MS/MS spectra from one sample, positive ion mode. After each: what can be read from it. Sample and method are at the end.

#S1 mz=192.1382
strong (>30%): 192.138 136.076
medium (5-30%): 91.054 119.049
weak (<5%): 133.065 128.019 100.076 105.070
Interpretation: Ion C12H18NO+, likely [M+H]+ of C12H17NO; structure open. Observed at 211 s.
Annotated peaks: 91.054 C7H7+; 100.076 C5H10NO+ (C7H8 lost); 105.070 C8H9+ (C4H9NO lost); 119.049 C8H7O+ (C4H11N lost); 133.065 C9H9O+ (C3H9N lost); 136.076 C8H10NO+ (C4H8 lost); 192.138 C12H18NO+ (precursor)

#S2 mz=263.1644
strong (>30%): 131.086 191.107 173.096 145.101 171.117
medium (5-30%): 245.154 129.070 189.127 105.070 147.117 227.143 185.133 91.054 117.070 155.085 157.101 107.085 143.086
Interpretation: Level 3: related to the [M+H]+ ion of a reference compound, CC12CC(O)C(O)CC1CCC1=C2CC(=O)C2(C)CC(=O)CC12, with -C3H4O (-56.0262 Da). So [M+H]+ of C16H22O3. The scaffold is a hypothesis. Observed at 212 s.
Annotated peaks: 91.054 C7H7+; 105.070 C8H9+; 107.085 C8H11+; 117.070 C9H9+; 129.070 C10H9+; 131.086 C10H11+; 143.086 C11H11+; 145.101 C11H13+; 157.101 C12H13+; 171.117 C13H15+ (C3H8O3 lost); 173.096 C12H13O+ (C4H10O2 lost); 185.133 C14H17+ (C2H6O3 lost); 191.107 C12H15O2+ (C4H8O lost); 227.143 C16H19O+ (2 H2O lost); 245.154 C16H21O2+ (H2O lost)

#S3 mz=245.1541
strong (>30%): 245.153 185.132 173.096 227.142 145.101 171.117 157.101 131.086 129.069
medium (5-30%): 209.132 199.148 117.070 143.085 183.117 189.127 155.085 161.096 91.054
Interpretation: Composition C16H21O2+; not identified further. Observed at 212 s.
Annotated peaks: 91.054 C7H7+; 117.070 C9H9+; 129.069 C10H9+; 131.086 C10H11+; 143.085 C11H11+; 145.101 C11H13+; 155.085 C12H11+ (C4H10O2 lost); 157.101 C12H13+ (C4H8O2 lost); 161.096 C11H13O+ (C5H8O lost); 171.117 C13H15+ (C3H6O2 lost); 173.096 C12H13O+ (C4H8O lost); 183.117 C14H15+ (C2H6O2 lost); 185.132 C14H17+ (C2H4O2 lost); 189.127 C13H17O+ (C3H4O lost); 199.148 C15H19+ (CH2O2 lost); 209.132 C16H17+ (2 H2O lost); 227.142 C16H19O+ (H2O lost); 245.153 C16H21O2+ (precursor)

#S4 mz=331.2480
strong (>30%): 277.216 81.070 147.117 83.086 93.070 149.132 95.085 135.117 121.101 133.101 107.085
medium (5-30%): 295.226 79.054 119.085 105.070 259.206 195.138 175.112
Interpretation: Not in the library, but it fragments like 13,14-dihydro Prostaglandin E1 (CCCCCC(O)CCC1C(O)CC(=O)C1CCCCCCC(=O)O) offset by -26.0157 = -C2H2. Likely C18H34O5, observed as [M+H]+. Treat the relationship as a lead only. Observed at 216 s.
Annotated peaks: 79.054 C6H7+; 81.070 C6H9+; 83.086 C6H11+; 93.070 C7H9+; 95.085 C7H11+; 105.070 C8H9+; 107.085 C8H11+; 119.085 C9H11+; 133.101 C10H13+; 135.117 C10H15+; 147.117 C11H15+; 149.132 C11H17+; 259.206 C18H27O+ (H8O4 lost); 277.216 C18H29O2+ (3 H2O lost); 295.226 C18H31O3+ (2 H2O lost)

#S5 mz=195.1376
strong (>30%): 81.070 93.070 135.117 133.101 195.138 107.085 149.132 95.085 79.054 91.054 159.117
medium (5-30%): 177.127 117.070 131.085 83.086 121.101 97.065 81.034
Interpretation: Composition C12H19O2+; not identified further. Observed at 217 s.
Annotated peaks: 79.054 C6H7+; 81.034 C5H5O+; 81.070 C6H9+; 83.086 C6H11+; 91.054 C7H7+; 93.070 C7H9+; 95.085 C7H11+; 97.065 C6H9O+ (C6H10O lost); 107.085 C8H11+ (C4H8O2 lost); 117.070 C9H9+ (C3H10O2 lost); 131.085 C10H11+ (C2H8O2 lost); 133.101 C10H13+ (C2H6O2 lost); 135.117 C10H15+ (C2H4O2 lost); 149.132 C11H17+ (CH2O2 lost); 159.117 C12H15+ (2 H2O lost); 177.127 C12H17O+ (H2O lost); 195.138 C12H19O2+ (precursor)

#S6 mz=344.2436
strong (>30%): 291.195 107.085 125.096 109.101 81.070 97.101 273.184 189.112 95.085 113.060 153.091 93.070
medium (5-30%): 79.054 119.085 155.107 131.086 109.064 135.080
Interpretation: Ion C18H34NO5+, likely [M+NH4]+ of C18H30O5; structure open. Observed at 219 s.
Annotated peaks: 79.054 C6H7+; 81.070 C6H9+; 93.070 C7H9+; 95.085 C7H11+; 97.101 C7H13+; 107.085 C8H11+; 109.064 C7H9O+; 109.101 C8H13+; 113.060 C6H9O2+; 119.085 C9H11+; 125.096 C8H13O+; 131.086 C10H11+; 135.080 C9H11O+; 153.091 C9H13O2+; 155.107 C9H15O2+; 189.112 C9H17O4+; 273.184 C18H25O2+ (H9NO3 lost); 291.195 C18H27O3+ (2 H2O + NH3 lost)

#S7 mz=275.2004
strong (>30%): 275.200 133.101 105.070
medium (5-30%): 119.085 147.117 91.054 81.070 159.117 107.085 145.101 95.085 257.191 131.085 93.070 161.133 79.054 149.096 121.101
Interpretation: Composition C18H27O2+; not identified further. May be an in-source fragment. Observed at 220 s.
Annotated peaks: 79.054 C6H7+; 81.070 C6H9+; 91.054 C7H7+; 93.070 C7H9+; 95.085 C7H11+; 105.070 C8H9+; 107.085 C8H11+; 119.085 C9H11+; 131.085 C10H11+; 133.101 C10H13+; 145.101 C11H13+; 147.117 C11H15+; 149.096 C10H13O+; 159.117 C12H15+; 161.133 C12H17+; 257.191 C18H25O+ (H2O lost); 275.200 C18H27O2+ (precursor)

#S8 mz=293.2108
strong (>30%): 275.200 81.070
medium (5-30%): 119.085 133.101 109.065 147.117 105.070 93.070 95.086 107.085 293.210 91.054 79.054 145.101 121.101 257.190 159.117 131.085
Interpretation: Composition C18H29O3+; not identified further. Observed at 220 s.
Annotated peaks: 79.054 C6H7+; 81.070 C6H9+; 91.054 C7H7+; 93.070 C7H9+; 95.086 C7H11+; 105.070 C8H9+; 107.085 C8H11+; 109.065 C7H9O+; 119.085 C9H11+; 131.085 C10H11+; 133.101 C10H13+; 145.101 C11H13+; 147.117 C11H15+; 159.117 C12H15+; 257.190 C18H25O+ (2 H2O lost); 275.200 C18H27O2+ (H2O lost); 293.210 C18H29O3+ (precursor)

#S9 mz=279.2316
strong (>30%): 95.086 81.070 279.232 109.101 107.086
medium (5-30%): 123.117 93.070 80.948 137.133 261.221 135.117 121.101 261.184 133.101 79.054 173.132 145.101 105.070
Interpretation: Level 3: C18H30O2 | [M+H]+ | FA 18:3 or isomer. Observed at 221 s.
Annotated peaks: 79.054 C6H7+; 81.070 C6H9+; 93.070 C7H9+; 95.086 C7H11+; 105.070 C8H9+; 107.086 C8H11+; 109.101 C8H13+; 123.117 C9H15+; 133.101 C10H13+; 135.117 C10H15+; 137.133 C10H17+; 145.101 C11H13+; 261.221 C18H29O+ (H2O lost); 279.232 C18H31O2+ (precursor)

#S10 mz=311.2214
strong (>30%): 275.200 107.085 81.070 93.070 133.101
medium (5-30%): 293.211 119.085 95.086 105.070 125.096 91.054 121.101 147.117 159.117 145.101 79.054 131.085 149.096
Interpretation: Composition C18H31O4+; not identified further. Class: Fatty Acyls. Observed at 222 s.
Annotated peaks: 79.054 C6H7+; 81.070 C6H9+; 91.054 C7H7+; 93.070 C7H9+; 95.086 C7H11+; 105.070 C8H9+; 107.085 C8H11+; 119.085 C9H11+; 125.096 C8H13O+; 131.085 C10H11+; 133.101 C10H13+; 145.101 C11H13+; 147.117 C11H15+; 149.096 C10H13O+; 159.117 C12H15+; 275.200 C18H27O2+ (2 H2O lost); 293.211 C18H29O3+ (H2O lost)

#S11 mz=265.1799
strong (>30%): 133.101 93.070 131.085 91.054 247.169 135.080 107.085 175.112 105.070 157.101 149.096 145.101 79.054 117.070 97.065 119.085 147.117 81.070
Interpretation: Composition C16H25O3+; not identified further. Observed at 223 s.
Annotated peaks: 79.054 C6H7+; 81.070 C6H9+; 91.054 C7H7+; 93.070 C7H9+; 97.065 C6H9O+; 105.070 C8H9+; 107.085 C8H11+; 117.070 C9H9+; 119.085 C9H11+; 131.085 C10H11+; 133.101 C10H13+; 135.080 C9H11O+; 145.101 C11H13+; 147.117 C11H15+; 149.096 C10H13O+; 175.112 C12H15O+ (C4H10O2 lost); 247.169 C16H23O2+ (H2O lost)

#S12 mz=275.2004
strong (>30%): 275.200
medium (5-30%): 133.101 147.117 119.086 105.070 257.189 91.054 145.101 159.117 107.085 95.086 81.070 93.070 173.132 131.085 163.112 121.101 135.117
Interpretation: Composition C18H27O2+; not identified further. May be an in-source fragment. Observed at 225 s.
Annotated peaks: 81.070 C6H9+; 91.054 C7H7+; 93.070 C7H9+; 95.086 C7H11+; 105.070 C8H9+; 107.085 C8H11+; 119.086 C9H11+; 131.085 C10H11+; 133.101 C10H13+; 135.117 C10H15+; 145.101 C11H13+; 147.117 C11H15+; 159.117 C12H15+; 163.112 C11H15O+; 173.132 C13H17+; 275.200 C18H27O2+ (precursor)

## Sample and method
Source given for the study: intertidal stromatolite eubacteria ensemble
Acquired on: Q Exactive
Preparation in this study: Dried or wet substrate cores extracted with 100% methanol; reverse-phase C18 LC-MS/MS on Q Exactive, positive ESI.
Sample: core depth: bottom; time: day 2; material: stromatolite substrate core; extract: methanol (100%); method: C18 reverse phase, positive ESI, Q Exactive; setting: Lower of pool
Title: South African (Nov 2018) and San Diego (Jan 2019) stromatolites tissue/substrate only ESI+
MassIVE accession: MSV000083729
